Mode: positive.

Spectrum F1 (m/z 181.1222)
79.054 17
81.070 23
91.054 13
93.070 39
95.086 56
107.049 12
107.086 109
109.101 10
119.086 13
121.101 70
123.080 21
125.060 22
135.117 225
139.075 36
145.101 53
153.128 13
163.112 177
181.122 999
Fragments: 163.112 C11H15O+, 145.101 C11H13+, 135.117 C10H15+, 121.101 C9H13+, 107.086 C8H11+, 95.086 C7H11+. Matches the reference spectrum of Dihydroactinidiolide. Formula C11H16O2, ion [M+H]+, structure C1(=O)C=C2C(C)(C)CCCC2(C)O1. A positional isomer or stereoisomer could give the same spectrum. Class: Benzofurans. Retention 7.8 min.

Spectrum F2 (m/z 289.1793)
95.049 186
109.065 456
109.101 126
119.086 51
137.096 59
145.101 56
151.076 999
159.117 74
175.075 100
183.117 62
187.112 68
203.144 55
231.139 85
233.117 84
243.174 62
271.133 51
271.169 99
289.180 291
Composition C18H25O3+; not identified further. Retention 7.8 min.

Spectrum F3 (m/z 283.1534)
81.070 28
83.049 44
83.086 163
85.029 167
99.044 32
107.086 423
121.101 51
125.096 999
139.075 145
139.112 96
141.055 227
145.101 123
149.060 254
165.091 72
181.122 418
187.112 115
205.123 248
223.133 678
Fragments: 223.133 C13H19O3+, 125.096 C8H13O+. Composition C15H23O5+; not identified further. Retention 7.9 min.

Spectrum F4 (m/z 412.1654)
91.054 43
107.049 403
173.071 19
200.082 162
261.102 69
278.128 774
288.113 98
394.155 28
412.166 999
Assigned ions: 278.128 C17H16N3O+, 107.049 C7H7O+. Putatively Coelenteramide (C25H21N3O3, [M+H]+): OC(Cc1ccc(O)cc1)=Nc1ncc(-c2ccc(O)cc2)nc1Cc1ccccc1. (Benzene and substituted derivatives). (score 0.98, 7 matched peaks). Retention 7.9 min.

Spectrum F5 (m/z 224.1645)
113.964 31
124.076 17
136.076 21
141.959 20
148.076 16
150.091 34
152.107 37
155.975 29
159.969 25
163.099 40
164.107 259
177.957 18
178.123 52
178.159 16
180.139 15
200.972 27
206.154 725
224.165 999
Likely formula C13H21NO2 ([M+H]+, ion C13H22NO2+). Retention 8.0 min.

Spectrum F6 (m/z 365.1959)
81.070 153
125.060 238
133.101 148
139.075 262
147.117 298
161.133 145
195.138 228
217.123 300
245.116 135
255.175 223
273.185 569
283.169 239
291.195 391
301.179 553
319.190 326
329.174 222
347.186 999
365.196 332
Fragments: 347.186 C20H27O5+, 273.185 C18H25O2+. Likely formula C20H28O6 ([M+H]+, ion C20H29O6+). Retention 8.0 min.

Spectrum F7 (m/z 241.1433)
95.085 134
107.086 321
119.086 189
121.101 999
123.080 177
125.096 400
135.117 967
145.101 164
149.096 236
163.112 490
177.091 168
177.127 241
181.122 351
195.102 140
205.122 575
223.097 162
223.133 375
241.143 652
Peaks explained: 205.122 C13H17O2+, 135.117 C10H15+, 121.101 C9H13+. Likely formula C13H20O4 ([M+H]+, ion C13H21O4+). Retention 8.0 min.

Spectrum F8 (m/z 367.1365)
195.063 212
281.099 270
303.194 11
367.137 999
Main product ions: 281.099 C12H18NaO6+, 195.063 C8H12NaO4+. Composition C16H24NaO8+; not identified further. Retention 8.1 min.

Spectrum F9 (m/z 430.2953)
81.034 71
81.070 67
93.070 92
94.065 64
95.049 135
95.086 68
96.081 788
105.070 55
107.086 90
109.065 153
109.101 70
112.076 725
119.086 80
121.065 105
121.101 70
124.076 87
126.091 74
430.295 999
Assigned ions: 121.065 C8H9O+, 112.076 C6H10NO+, 109.065 C7H9O+, 96.081 C6H10N+, 95.049 C6H7O+, 93.070 C7H9+. Composition C26H40NO4+; not identified further. Retention 8.2 min.

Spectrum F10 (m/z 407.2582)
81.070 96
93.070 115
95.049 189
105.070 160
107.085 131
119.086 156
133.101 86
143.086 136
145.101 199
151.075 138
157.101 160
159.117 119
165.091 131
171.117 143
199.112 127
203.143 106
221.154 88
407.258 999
Fragment formulas: 145.101 C11H13+, 95.049 C6H7O+. Tentative composition C27H35O3+. Retention 8.2 min.

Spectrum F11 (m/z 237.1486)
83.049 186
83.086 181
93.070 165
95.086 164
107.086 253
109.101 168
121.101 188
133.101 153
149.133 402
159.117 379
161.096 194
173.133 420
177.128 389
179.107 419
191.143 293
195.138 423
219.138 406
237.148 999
Fragment formulas: 219.138 C14H19O2+, 179.107 C11H15O2+, 177.128 C12H17O+, 173.133 C13H17+, 159.117 C12H15+, 149.133 C11H17+. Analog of parthenolide (C=C1C(=O)OC2C1CCC(C)=CCCC1(C)OC21); mass difference -12.0000, -C. So [M+H]+ of C14H20O3. The formula is firmer than the structure. Retention 8.2 min.

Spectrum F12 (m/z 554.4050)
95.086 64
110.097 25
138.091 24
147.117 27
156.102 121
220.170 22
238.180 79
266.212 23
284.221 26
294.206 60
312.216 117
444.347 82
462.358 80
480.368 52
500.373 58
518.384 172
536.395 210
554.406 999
Main product ions: 536.395 C31H54NO6+, 518.384 C31H52NO5+, 312.216 C17H30NO4+, 156.102 C8H14NO2+. Likely formula C31H55NO7 ([M+H]+, ion C31H56NO7+). Retention 8.4 min.

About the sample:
Source given for the study: environmental samples
Mass spectrometer: Q Exactive
Preparation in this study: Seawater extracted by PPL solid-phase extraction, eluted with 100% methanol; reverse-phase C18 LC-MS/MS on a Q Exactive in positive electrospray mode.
Run details: latitude and longitude as deposited: 34.85 N, 121.54 W; method: C18 reverse phase, positive ESI, Q Exactive; extract: PPL solid-phase extraction, methanol elution; material: seawater dissolved organic matter
Title: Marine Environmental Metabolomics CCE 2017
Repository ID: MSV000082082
